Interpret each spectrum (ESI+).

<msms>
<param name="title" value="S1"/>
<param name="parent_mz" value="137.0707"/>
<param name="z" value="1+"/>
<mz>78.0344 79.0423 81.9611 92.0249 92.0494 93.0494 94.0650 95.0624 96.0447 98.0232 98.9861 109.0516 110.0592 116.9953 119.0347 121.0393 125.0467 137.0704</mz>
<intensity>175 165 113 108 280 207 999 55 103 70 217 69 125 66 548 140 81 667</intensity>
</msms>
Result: The ion is C7H9N2O+. Class: Pyridines and derivatives. It comes off at 0.3 min.
Candidates for C7H9N2O [M]+, with the chance of each: 1-Methylnicotinamide, C[n+]1cccc(C(N)=O)c1 0.42; other 0.58
Fragment ions: 137.0704: C7H9N2O+ (precursor); 110.0592: C6H8NO+ loss of HCN; 96.0447: C5H6NO+ loss of C2H3N; 94.0650: C6H8N+ loss of HNCO; 92.0494: C6H6N+ loss of CH3NO; 92.0249: C6H4O+•; 79.0423: C5H5N+•; 78.0344: C5H4N+ loss of C2H5NO

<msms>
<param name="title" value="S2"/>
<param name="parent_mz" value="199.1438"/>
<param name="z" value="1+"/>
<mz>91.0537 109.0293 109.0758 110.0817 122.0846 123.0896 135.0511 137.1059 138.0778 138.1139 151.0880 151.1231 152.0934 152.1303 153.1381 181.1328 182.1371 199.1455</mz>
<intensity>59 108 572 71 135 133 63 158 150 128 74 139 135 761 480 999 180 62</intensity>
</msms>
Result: The ion is C10H19N2O2+. Class: Azoles. It comes off at 0.6 min.
Fragment ions: 199.1455: C10H19N2O2+ (precursor); 181.1328: C10H17N2O+ loss of H2O; 153.1381: C9H17N2+ loss of CH2O2; 152.0934: C8H12N2O+•; 151.1231: C9H15N2+ loss of CH4O2; 138.0778: C7H10N2O+•; 122.0846: C7H10N2+•; 109.0758: C6H9N2+ loss of C4H10O2; 109.0293: C6H5O2+ loss of C4H14N2; 91.0537: C7H7+

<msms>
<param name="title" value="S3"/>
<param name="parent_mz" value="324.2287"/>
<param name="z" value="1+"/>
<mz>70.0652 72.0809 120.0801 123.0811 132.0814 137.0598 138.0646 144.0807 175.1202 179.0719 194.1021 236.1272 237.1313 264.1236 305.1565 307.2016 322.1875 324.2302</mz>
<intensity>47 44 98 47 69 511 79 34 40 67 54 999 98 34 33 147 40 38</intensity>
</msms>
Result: C17H30N3O3+; most likely C17H29N3O3 as [M+H]+. No structure assigned. It comes off at 0.7 min.
Candidates for C17H29N3O3 [M+H]+, with the chance of each: COc1cc(CCC(=O)NCCCNCCCCN)ccc1O (in silico) 0.07; COc1ccc(CCC(=O)NCCCNCCCCN)cc1O (in silico) 0.04; COc1cc(CCC(=O)NCCCCNCCCN)ccc1O (in silico) 0.03; other 0.86
Fragment ions: 324.2302: C17H30N3O3+ (precursor); 307.2016: C17H27N2O3+ loss of NH3; 236.1272: C13H18NO3+ loss of C4H12N2; 137.0598: C8H9O2+; 132.0814: C9H10N+; 123.0811: C8H11O+; 120.0801: C8H10N+; 72.0809: C4H10N+; 70.0652: C4H8N+

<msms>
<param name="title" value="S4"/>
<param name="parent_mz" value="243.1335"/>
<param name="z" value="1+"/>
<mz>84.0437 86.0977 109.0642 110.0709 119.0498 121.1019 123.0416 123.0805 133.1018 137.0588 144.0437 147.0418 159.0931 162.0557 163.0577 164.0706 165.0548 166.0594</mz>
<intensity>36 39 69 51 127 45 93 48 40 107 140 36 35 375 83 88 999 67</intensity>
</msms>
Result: The ion is C11H19N2O4+. It comes off at 0.9 min.
Fragment ions: 165.0548: C9H9O3+ loss of C2H10N2O; 164.0706: C9H10NO2+ loss of C2H9NO2; 162.0557: C9H8NO2+ loss of C2H11NO2; 144.0437: C9H6NO+ loss of C2H13NO3; 137.0588: C8H9O2+; 133.1018: C10H13+; 123.0805: C8H11O+; 121.1019: C9H13+; 119.0498: C8H7O+; 109.0642: C7H9O+

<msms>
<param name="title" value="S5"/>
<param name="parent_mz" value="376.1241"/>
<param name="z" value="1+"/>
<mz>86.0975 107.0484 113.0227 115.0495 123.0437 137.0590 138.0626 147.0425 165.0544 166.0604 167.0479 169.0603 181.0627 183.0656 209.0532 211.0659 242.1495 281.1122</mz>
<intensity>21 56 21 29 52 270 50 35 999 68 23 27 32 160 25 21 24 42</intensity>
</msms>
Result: C15H22NO10+; most likely C15H18O10 as [M+NH4]+. No structure assigned. Class: Organooxygen compounds. It comes off at 0.9 min.
Candidates for C15H18O10 [M+NH4]+, with the chance of each: O=C(CCc1cc(O)cc(O)c1)OC1OC(C(=O)O)C(O)C(O)C1O (in silico) 0.10; other 0.90
Fragment ions: 183.0656: C9H11O4+; 165.0544: C9H9O3+; 137.0590: C8H9O2+; 107.0484: C7H7O+

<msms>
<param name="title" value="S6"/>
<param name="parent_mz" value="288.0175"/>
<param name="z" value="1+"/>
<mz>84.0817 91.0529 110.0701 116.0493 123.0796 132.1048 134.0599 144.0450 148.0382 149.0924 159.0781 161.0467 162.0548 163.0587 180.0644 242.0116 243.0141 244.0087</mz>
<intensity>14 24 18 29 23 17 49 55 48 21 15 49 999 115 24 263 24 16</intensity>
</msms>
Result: C10H10NO7S+; most likely C10H9NO7S as [M+H]+. No structure assigned. It comes off at 1.3 min.
Candidates for C10H9NO7S [M+H]+, with the chance of each: O=C(O)CC1C(=O)Nc2ccc(OS(=O)(=O)O)cc21 (in silico) 0.17; other 0.83
Fragment ions: 242.0116: C9H8NO5S+ loss of CH2O2; 162.0548: C9H8NO2+; 148.0382: C8H6NO2+; 144.0450: C9H6NO+; 134.0599: C8H8NO+

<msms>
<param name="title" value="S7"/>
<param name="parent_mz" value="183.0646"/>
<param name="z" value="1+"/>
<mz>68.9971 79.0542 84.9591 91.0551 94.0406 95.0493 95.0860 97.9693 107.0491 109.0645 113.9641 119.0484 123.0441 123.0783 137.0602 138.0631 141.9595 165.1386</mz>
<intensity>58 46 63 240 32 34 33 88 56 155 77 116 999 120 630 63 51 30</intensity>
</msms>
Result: C9H11O4+; most likely C9H10O4 as [M+H]+. No structure assigned. It comes off at 1.8 min.
Candidates for C9H10O4 [M+H]+, with the chance of each: 3,5-Dihydroxyphenylpropionoic acid, O=C(O)CCc1cc(O)cc(O)c1 0.29; O=C(O)CCC1=CC(=O)C(O)C=C1 (in silico) 0.03; Hydroxyphenyllactic acid, O=C(O)C(O)Cc1ccc(O)cc1 0.03; other 0.65
Fragment ions: 137.0602: C8H9O2+ loss of CH2O2; 119.0484: C8H7O+ loss of CH2O2 + H2O; 109.0645: C7H9O+ loss of C2H2O3; 107.0491: C7H7O+ loss of C2H4O3; 91.0551: C7H7+ loss of C2H4O4; 79.0542: C6H7+; 68.9971: C3HO2+

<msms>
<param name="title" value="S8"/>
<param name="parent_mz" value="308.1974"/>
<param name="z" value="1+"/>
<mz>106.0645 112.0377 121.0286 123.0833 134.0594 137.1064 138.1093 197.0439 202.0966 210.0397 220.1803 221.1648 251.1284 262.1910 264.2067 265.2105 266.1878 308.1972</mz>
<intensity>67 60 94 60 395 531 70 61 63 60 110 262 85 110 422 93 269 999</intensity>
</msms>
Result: C16H26N3O3+; most likely C16H25N3O3 as [M+H]+. No structure assigned. Class: Carboxylic acids and derivatives. It comes off at 1.9 min.
Fragment ions: 308.1972: C16H26N3O3+ (precursor); 264.2067: C15H26N3O+ loss of CO2; 262.1910: C15H24N3O+ loss of CH2O2; 221.1648: C13H21N2O+ loss of C3H5NO2; 220.1803: C13H22N3+ loss of C3H4O3; 137.1064: C8H13N2+; 134.0594: C8H8NO+; 121.0286: C7H5O2+; 106.0645: C7H8N+

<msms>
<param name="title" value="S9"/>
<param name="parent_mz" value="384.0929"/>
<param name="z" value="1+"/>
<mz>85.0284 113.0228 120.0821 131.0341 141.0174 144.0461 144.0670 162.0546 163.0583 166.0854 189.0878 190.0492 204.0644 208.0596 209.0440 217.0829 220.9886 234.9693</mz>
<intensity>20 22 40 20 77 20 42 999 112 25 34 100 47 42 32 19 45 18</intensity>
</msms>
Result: C16H18NO10+; most likely C16H17NO10 as [M+H]+. No structure assigned. Class: Organooxygen compounds. It comes off at 2.2 min.
Fragment ions: 208.0596: C10H10NO4+; 204.0644: C11H10NO3+; 190.0492: C10H8NO3+; 162.0546: C9H8NO2+; 141.0174: C6H5O4+

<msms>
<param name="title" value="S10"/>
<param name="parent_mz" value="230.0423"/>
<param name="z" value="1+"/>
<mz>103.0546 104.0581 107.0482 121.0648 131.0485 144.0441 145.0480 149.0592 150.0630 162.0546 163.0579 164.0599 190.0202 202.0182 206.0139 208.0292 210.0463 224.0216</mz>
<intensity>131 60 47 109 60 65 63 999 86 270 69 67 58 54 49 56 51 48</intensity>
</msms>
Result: C10H9NNaO4+; most likely C10H9NO4 as [M+Na]+. No structure assigned. Class: Indoles and derivatives. Another ion of the same compound would help confirm this. It comes off at 2.3 min.
Fragment ions: 162.0546: C9H8NO2+ loss of CHNaO2; 149.0592: C9H9O2+ loss of CNNaO2; 144.0441: C9H6NO+ loss of CH3NaO3; 131.0485: C9H7O+ loss of CH2NNaO3; 121.0648: C8H9O+; 107.0482: C7H7O+; 103.0546: C8H7+

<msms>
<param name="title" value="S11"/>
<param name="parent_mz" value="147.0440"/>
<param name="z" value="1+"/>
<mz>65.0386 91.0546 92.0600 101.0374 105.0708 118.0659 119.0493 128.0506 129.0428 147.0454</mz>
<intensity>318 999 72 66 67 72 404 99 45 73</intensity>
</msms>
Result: The ion is C9H7O2+. May be an in-source fragment. It comes off at 2.7 min.
Fragment ions: 147.0454: C9H7O2+ (precursor); 119.0493: C8H7O+ loss of CO; 101.0374: C8H5+ loss of CH2O2; 91.0546: C7H7+ loss of C2O2; 65.0386: C5H5+ loss of C4H2O2

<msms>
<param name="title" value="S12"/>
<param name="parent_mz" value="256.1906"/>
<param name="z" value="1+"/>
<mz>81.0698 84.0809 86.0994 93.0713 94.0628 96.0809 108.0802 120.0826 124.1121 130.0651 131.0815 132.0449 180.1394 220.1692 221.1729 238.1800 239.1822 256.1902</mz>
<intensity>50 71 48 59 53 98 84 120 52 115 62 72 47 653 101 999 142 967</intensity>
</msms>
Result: C14H26NO3+; most likely C14H25NO3 as [M+H]+. No structure assigned. It comes off at 2.8 min.
Fragment ions: 256.1902: C14H26NO3+ (precursor); 238.1800: C14H24NO2+ loss of H2O; 220.1692: C14H22NO+ loss of 2 H2O; 180.1394: C11H18NO+ loss of C3H8O2; 130.0651: C9H8N+; 124.1121: C8H14N+; 108.0802: C7H10N+; 96.0809: C6H10N+; 84.0809: C5H10N+; 81.0698: C6H9+

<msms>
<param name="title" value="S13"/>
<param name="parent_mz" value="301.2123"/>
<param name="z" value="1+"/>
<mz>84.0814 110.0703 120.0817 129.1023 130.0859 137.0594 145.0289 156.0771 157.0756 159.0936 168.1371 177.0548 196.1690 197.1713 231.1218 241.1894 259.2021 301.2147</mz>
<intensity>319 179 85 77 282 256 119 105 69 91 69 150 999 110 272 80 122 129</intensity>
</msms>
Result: C15H29N2O4+; most likely C15H28N2O4 as [M+H]+. No structure assigned. Class: Carboxylic acids and derivatives. It comes off at 3.0 min.
Candidates for C15H28N2O4 [M+H]+, with the chance of each: CCCCCCC(=O)NCCCCC(NC(C)=O)C(=O)O (in silico) 0.16; CCCCCCC(=O)NC(CCCCNC(C)=O)C(=O)O (in silico) 0.03; other 0.81
Fragment ions: 301.2147: C15H29N2O4+ (precursor); 259.2021: C13H27N2O3+ loss of C2H2O; 241.1894: C13H25N2O2+ loss of C2H4O2; 196.1690: C12H22NO+; 168.1371: C10H18NO+; 157.0756: C10H9N2+; 145.0289: C9H5O2+; 137.0594: C8H9O2+; 130.0859: C6H12NO2+; 129.1023: C6H13N2O+; 120.0817: C8H10N+; 84.0814: C5H10N+

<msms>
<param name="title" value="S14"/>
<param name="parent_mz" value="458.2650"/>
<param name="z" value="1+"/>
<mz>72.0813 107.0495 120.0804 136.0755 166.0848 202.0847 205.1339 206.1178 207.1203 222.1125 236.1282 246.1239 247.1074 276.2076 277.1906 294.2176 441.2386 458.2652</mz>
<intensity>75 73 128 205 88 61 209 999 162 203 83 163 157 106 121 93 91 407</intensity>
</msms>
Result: C25H36N3O5+; most likely C25H35N3O5 as [M+H]+. No structure assigned. Class: Phenols. It comes off at 3.1 min.
Fragment ions: 458.2652: C25H36N3O5+ (precursor); 441.2386: C25H33N2O5+ loss of NH3; 294.2176: C16H28N3O2+; 277.1906: C16H25N2O2+; 276.2076: C16H26N3O+; 247.1074: C13H15N2O3+; 246.1239: C13H16N3O2+; 236.1282: C13H18NO3+; 222.1125: C12H16NO3+; 206.1178: C12H16NO2+; 205.1339: C12H17N2O+; 202.0847: C12H12NO2+; 136.0755: C8H10NO+; 120.0804: C8H10N+; 107.0495: C7H7O+; 72.0813: C4H10N+

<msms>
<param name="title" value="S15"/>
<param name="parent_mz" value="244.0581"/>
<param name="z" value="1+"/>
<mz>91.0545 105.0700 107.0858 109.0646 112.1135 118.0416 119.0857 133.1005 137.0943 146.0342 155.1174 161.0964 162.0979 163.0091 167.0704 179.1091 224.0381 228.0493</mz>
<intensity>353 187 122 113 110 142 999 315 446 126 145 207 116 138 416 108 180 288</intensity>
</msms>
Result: C11H11NNaO4+; most likely C11H11NO4 as [M+Na]+. No structure assigned. Another ion of the same compound would help confirm this. It comes off at 3.2 min.
Fragment ions: 167.0704: C9H11O3+ loss of C2NNaO; 146.0342: C7H7NaO2+•; 119.0857: C9H11+; 118.0416: C8H6O+•; 109.0646: C7H9O+; 107.0858: C8H11+; 105.0700: C8H9+; 91.0545: C7H7+

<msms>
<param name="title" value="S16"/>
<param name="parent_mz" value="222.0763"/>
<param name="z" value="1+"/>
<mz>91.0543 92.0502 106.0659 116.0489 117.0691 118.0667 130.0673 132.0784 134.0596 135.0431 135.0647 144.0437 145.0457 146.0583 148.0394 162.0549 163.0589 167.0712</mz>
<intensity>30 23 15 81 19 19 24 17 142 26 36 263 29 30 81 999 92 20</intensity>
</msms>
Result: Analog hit: Methyl indole-3-carboxylate | COC(=O)c1c[nH]c2ccccc12 | [M+H]+ | delta +46.0055 | +CH2O2. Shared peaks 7, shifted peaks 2. Likely C11H11NO4, observed as [M+H]+. The scaffold is a hypothesis. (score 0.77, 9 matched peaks). It comes off at 3.2 min.
Fragment ions: 162.0549: C9H8NO2+ loss of C2H4O2; 144.0437: C9H6NO+ loss of C2H6O3; 135.0431: C8H7O2+ loss of C3H5NO2; 134.0596: C8H8NO+ loss of C3H4O3; 116.0489: C8H6N+; 92.0502: C6H6N+

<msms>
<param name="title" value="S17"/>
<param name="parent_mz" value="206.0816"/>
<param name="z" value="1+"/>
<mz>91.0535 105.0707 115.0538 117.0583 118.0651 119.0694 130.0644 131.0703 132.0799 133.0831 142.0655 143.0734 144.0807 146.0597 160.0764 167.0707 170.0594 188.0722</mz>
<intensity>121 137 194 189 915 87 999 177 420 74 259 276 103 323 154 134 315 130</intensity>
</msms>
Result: Putatively Indolelactic acid (C11H11NO3, [M+H]+): O=C(O)C(O)Cc1c[nH]c2ccccc12. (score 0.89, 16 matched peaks). It comes off at 3.3 min.
Fragment ions: 170.0594: C11H8NO+ loss of 2 H2O; 160.0764: C10H10NO+ loss of CH2O2; 146.0597: C9H8NO+ loss of C2H4O2; 144.0807: C10H10N+ loss of CH2O3; 143.0734: C10H9N+•; 142.0655: C10H8N+ loss of CH2O2 + H2O; 132.0799: C9H10N+ (piece *Cc1c[nH]c2ccccc12); 130.0644: C9H8N+ indolylmethyl (quinolinium); 118.0651: C8H8N+ (piece *c1c[nH]c2ccccc12); 117.0583: C8H7N+•; 115.0538: C9H7+ loss of C2H5NO3; 105.0707: C8H9+; 91.0535: C7H7+

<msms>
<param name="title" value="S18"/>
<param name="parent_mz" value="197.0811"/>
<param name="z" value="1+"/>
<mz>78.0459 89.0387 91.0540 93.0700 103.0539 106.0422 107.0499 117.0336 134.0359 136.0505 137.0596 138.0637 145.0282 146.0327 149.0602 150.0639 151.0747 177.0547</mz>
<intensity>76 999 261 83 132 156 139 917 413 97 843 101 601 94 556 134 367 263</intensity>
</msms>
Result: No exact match. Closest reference: IsoFerulic acid, COc1ccc(C=CC(=O)O)cc1O ([M+H]+ 195.0652), shifted by +2.0157 (+H2). (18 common, 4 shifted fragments) That gives C10H12O4 ([M+H]+). Most simply two more hydrogens (a reduced form), position undetermined. The formula is firmer than the structure. It comes off at 3.3 min.
Fragment ions: 151.0747: C9H11O2+ loss of CH2O2; 149.0602: C9H9O2+ loss of CH4O2; 145.0282: C9H5O2+ loss of CH8O2; 137.0596: C8H9O2+ loss of C2H4O2; 134.0359: C8H6O2+•; 117.0336: C8H5O+ loss of C2H8O3; 107.0499: C7H7O+ loss of C3H6O3; 106.0422: C7H6O+•; 103.0539: C8H7+ loss of C2H6O4; 93.0700: C7H9+; 91.0540: C7H7+; 89.0387: C7H5+

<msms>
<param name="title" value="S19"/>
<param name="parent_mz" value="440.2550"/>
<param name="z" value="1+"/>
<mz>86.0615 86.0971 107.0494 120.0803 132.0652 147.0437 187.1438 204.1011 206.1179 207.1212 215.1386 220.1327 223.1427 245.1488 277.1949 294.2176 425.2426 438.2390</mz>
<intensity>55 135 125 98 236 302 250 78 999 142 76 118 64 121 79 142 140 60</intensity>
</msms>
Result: C25H34N3O4+; most likely C25H33N3O4 as [M+H]+. No structure assigned. It comes off at 3.4 min.
Candidates for C25H33N3O4 [M+H]+, with the chance of each: O=C(C=Cc1ccc(O)cc1)NCCCCNCCCNC(=O)CCc1ccc(O)cc1 (in silico) 0.13; O=C1CC(c2ccc(O)cc2)NCCCN(C(=O)CCc2ccc(O)cc2)CCCCN1 (in silico) 0.04; other 0.83
Fragment ions: 294.2176: C16H28N3O2+; 277.1949: C21H25+; 245.1488: C11H21N2O4+; 223.1427: C12H19N2O2+; 220.1327: C13H18NO2+; 215.1386: C10H19N2O3+; 206.1179: C12H16NO2+; 204.1011: C12H14NO2+; 187.1438: C9H19N2O2+; 147.0437: C9H7O2+; 132.0652: C5H10NO3+; 120.0803: C8H10N+; 107.0494: C7H7O+; 86.0971: C5H12N+

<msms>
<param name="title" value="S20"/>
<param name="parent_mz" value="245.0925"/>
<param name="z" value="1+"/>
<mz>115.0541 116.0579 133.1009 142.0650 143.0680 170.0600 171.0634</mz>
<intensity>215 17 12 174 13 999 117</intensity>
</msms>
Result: C13H13N2O3+; most likely C13H12N2O3 as [M+H]+. No structure assigned. It comes off at 3.6 min.
Candidates for C13H12N2O3 [M+H]+, with the chance of each: Indolyl-3-acryloylglycine, O=C(O)CNC(=O)C=Cc1c[nH]c2ccccc12 0.30; 2-[3-(1H-indol-2-yl)prop-2-enoylamino]acetic acid, O=C(O)CNC(=O)C=Cc1cc2ccccc2[nH]1 0.18; other 0.52
Fragment ions: 170.0600: C11H8NO+ loss of C2H5NO2; 142.0650: C10H8N+; 115.0541: C9H7+

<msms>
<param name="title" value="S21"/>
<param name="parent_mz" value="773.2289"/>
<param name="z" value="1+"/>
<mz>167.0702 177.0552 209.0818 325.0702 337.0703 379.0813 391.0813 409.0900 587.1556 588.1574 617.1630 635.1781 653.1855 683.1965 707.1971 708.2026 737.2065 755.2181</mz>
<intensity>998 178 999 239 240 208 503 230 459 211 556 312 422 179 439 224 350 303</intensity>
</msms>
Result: C37H41O18+; most likely C37H40O18 as [M+H]+. No structure assigned. It comes off at 3.7 min.
Candidates for C37H40O18 [M+H]+, with the chance of each: COc1cc(CCC(=O)OC2C(c3c(O)c(C4OC(CO)C(O)C(O)C4O)c(O)c4c(=O)cc(-c5ccc(O)cc5)oc34)OCC(O)C2O)cc(OC)c1O (in silico) 0.13; COc1cc(CCC(=O)OC2C(c3c(O)c(C4OCC(O)C(O)C4O)c(O)c4c(=O)cc(-c5ccc(O)cc5)oc34)OC(CO)C(O)C2O)cc(OC)c1O (in silico) 0.04; other 0.83
Fragment ions: 755.2181: C37H39O17+ loss of H2O; 737.2065: C37H37O16+ loss of 2 H2O; 708.2026: C36H36O15+•; 707.1971: C36H35O15+ loss of CH6O3; 683.1965: C34H35O15+ loss of C3H6O3; 653.1855: C33H33O14+; 587.1556: C25H31O16+; 409.0900: C22H17O8+; 391.0813: C22H15O7+; 379.0813: C21H15O7+; 337.0703: C19H13O6+; 325.0702: C18H13O6+; 209.0818: C11H13O4+; 177.0552: C10H9O3+; 167.0702: C9H11O3+

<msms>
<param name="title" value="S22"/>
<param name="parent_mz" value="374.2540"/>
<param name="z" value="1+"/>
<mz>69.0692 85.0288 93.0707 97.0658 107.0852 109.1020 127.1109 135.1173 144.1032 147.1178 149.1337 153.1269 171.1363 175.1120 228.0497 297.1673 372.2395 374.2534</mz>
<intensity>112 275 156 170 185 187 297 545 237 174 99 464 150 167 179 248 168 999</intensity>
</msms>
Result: CAR 12:1;O2, C19H35NO6, [M+H]+; acylcarnitine by its class-specific fragments. It comes off at 4.0 min.
Fragment ions: 374.2534: C19H36NO6+ (precursor); 297.1673: C16H25O5+ loss of C3H11NO; 175.1120: C12H15O+; 153.1269: C10H17O+; 147.1178: C11H15+; 135.1173: C10H15+; 127.1109: C8H15O+; 109.1020: C8H13+; 107.0852: C8H11+; 97.0658: C6H9O+; 93.0707: C7H9+; 85.0288: C4H5O2+; 69.0692: C5H9+

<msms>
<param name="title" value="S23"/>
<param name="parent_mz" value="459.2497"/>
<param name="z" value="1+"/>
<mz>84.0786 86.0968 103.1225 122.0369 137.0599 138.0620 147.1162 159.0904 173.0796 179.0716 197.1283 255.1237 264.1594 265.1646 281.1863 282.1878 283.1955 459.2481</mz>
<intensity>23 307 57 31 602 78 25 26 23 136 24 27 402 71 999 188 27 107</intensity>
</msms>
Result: C25H35N2O6+; most likely C25H34N2O6 as [M+H]+. No structure assigned. Class: Phenols. It comes off at 4.1 min.
Candidates for C25H34N2O6 [M+H]+, with the chance of each: COc1cc(CCC(=O)NCCCCCNC(=O)CCc2ccc(O)c(OC)c2)ccc1O (in silico) 0.18; COc1ccc(CCC(=O)NCCCCCNC(=O)CCc2ccc(OC)c(O)c2)cc1O (in silico) 0.03; other 0.79
Fragment ions: 459.2481: C25H35N2O6+ (precursor); 281.1863: C15H25N2O3+; 264.1594: C15H22NO3+; 179.0716: C13H9N+•; 137.0599: C8H9O2+; 103.1225: C5H15N2+; 86.0968: C5H12N+

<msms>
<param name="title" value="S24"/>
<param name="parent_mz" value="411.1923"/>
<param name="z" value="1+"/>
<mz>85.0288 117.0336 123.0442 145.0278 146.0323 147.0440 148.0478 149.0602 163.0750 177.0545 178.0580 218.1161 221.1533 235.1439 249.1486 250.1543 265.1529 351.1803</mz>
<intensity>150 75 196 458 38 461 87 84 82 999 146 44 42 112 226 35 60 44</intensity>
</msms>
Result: C23H27N2O5+; most likely C23H26N2O5 as [M+H]+. No structure assigned. It comes off at 4.2 min.
Candidates for C23H26N2O5 [M+H]+, with the chance of each: COc1cc(C=CC(=O)NCCCCNC(=O)C=Cc2ccc(O)cc2)ccc1O 0.46; Coumaroyl feruloylputrescine, COc1cc(C=CC(=O)N(CCCCN)C(=O)C=Cc2ccc(O)cc2)ccc1O 0.07; other 0.47
Fragment ions: 265.1529: C14H21N2O3+; 249.1486: C15H21O3+; 235.1439: C13H19N2O2+; 221.1533: C14H21O2+; 218.1161: C13H16NO2+; 177.0545: C10H9O3+; 163.0750: C10H11O2+; 149.0602: C9H9O2+; 147.0440: C9H7O2+; 145.0278: C9H5O2+; 117.0336: C8H5O+; 85.0288: C4H5O2+

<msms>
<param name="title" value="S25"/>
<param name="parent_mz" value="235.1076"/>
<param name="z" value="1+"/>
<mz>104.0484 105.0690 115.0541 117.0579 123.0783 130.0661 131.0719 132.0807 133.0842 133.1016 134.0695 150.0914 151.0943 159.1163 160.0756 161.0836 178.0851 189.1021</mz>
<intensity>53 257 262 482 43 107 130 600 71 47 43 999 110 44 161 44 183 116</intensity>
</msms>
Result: C12H15N2O3+; most likely C12H14N2O3 as [M+H]+. No structure assigned. It comes off at 4.2 min.
Candidates for C12H14N2O3 [M+H]+, with the chance of each: C=CCCc1ccc(C(=O)NCC(=O)O)nc1 (in silico) 0.17; other 0.83
Fragment ions: 189.1021: C11H13N2O+ loss of CH2O2; 178.0851: C10H12NO2+ loss of C2H3NO; 160.0756: C10H10NO+ loss of C2H5NO2; 150.0914: C9H12NO+ loss of C3H3NO2; 133.1016: C10H13+; 132.0807: C9H10N+; 131.0719: C9H9N+•; 130.0661: C9H8N+; 117.0579: C8H7N+•; 115.0541: C9H7+; 105.0690: C8H9+; 104.0484: C7H6N+

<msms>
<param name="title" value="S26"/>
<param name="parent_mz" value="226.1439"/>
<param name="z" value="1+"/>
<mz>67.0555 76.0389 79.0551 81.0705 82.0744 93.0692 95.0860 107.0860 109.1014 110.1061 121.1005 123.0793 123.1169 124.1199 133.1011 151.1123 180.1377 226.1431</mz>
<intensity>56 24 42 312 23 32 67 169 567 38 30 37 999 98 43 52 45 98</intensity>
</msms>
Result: The ion is C12H20NO3+. Class: Carboxylic acids and derivatives. It comes off at 4.2 min.
Fragment ions: 226.1431: C12H20NO3+ (precursor); 180.1377: C11H18NO+ loss of CH2O2; 151.1123: C10H15O+ loss of C2H5NO2; 133.1011: C10H13+ loss of C2H7NO3; 123.1169: C9H15+; 109.1014: C8H13+; 107.0860: C8H11+; 95.0860: C7H11+; 81.0705: C6H9+; 79.0551: C6H7+

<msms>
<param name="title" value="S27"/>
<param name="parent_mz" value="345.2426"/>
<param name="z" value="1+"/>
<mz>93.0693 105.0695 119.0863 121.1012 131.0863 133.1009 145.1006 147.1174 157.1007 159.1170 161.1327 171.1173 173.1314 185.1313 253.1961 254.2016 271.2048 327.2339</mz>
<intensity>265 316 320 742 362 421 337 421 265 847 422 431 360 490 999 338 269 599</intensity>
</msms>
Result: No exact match. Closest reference: 1beta,3alpha,7alpha-Trihydroxy-5beta-cholan-24-oic Acid, CC(CCC(=O)O)C1CCC2C3C(O)CC4CC(O)CC(O)C4(C)C3CCC12C ([M+H-2H2O]+ 373.2737), shifted by -28.0313 (-C2H4). (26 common, 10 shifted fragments) Ion formula C22H33O3+. Treat the relationship as a lead only. It comes off at 4.5 min.
Fragment ions: 327.2339: C22H31O2+ loss of H2O; 185.1313: C14H17+; 173.1314: C13H17+; 171.1173: C13H15+; 161.1327: C12H17+; 159.1170: C12H15+; 157.1007: C12H13+; 147.1174: C11H15+; 145.1006: C11H13+; 133.1009: C10H13+; 131.0863: C10H11+; 121.1012: C9H13+; 119.0863: C9H11+; 105.0695: C8H9+; 93.0693: C7H9+

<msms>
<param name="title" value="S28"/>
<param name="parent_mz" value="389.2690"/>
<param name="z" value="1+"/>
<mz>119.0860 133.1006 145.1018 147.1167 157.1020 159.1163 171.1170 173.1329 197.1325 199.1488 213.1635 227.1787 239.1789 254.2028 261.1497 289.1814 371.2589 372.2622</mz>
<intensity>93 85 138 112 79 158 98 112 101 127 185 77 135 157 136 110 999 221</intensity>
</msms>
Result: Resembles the [M+H-2H2O]+ spectrum of a known compound (CC(CCCC(=O)O)C1CCC2C3C(O)CC4CC(O)CCC4(C)C3CC(O)C12C, m/z 387.2894); the precursor differs by +O -CH2. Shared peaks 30, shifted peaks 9. Ion formula C24H37O4+. It comes off at 4.7 min.
Fragment ions: 371.2589: C24H35O3+ loss of H2O; 289.1814: C18H25O3+; 261.1497: C16H21O3+; 254.2028: C19H26+•; 239.1789: C18H23+; 227.1787: C17H23+; 213.1635: C16H21+; 199.1488: C15H19+; 197.1325: C15H17+; 173.1329: C13H17+; 171.1170: C13H15+; 159.1163: C12H15+; 157.1020: C12H13+; 147.1167: C11H15+; 145.1018: C11H13+; 133.1006: C10H13+; 119.0860: C9H11+

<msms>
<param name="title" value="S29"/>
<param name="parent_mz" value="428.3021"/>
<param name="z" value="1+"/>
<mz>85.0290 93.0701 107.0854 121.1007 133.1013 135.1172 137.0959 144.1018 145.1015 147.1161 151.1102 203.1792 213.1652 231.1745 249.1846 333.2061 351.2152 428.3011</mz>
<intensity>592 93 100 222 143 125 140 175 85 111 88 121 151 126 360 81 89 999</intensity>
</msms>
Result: Fragments are those of a acylcarnitine. Mass fits CAR 16:2;O2, C23H41NO6, as [M+H]+. It comes off at 5.1 min.
Fragment ions: 428.3011: C23H42NO6+ (precursor); 351.2152: C20H31O5+ loss of C3H11NO; 333.2061: C20H29O4+ loss of C3H13NO2; 249.1846: C16H25O2+; 231.1745: C16H23O+; 213.1652: C16H21+; 203.1792: C15H23+; 147.1161: C11H15+; 145.1015: C11H13+; 144.1018: C7H14NO2+; 137.0959: C9H13O+; 135.1172: C10H15+; 133.1013: C10H13+; 121.1007: C9H13+; 107.0854: C8H11+; 93.0701: C7H9+; 85.0290: C4H5O2+

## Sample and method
Organism: Mus musculus
Acquired on: maXis
Study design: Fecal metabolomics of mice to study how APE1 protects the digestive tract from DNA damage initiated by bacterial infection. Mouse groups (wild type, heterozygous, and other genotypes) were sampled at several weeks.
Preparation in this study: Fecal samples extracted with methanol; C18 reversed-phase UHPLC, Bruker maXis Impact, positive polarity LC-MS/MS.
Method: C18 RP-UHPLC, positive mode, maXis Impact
Extract: methanol
Material: feces
Project: SEED Mouse Fecal
Accession: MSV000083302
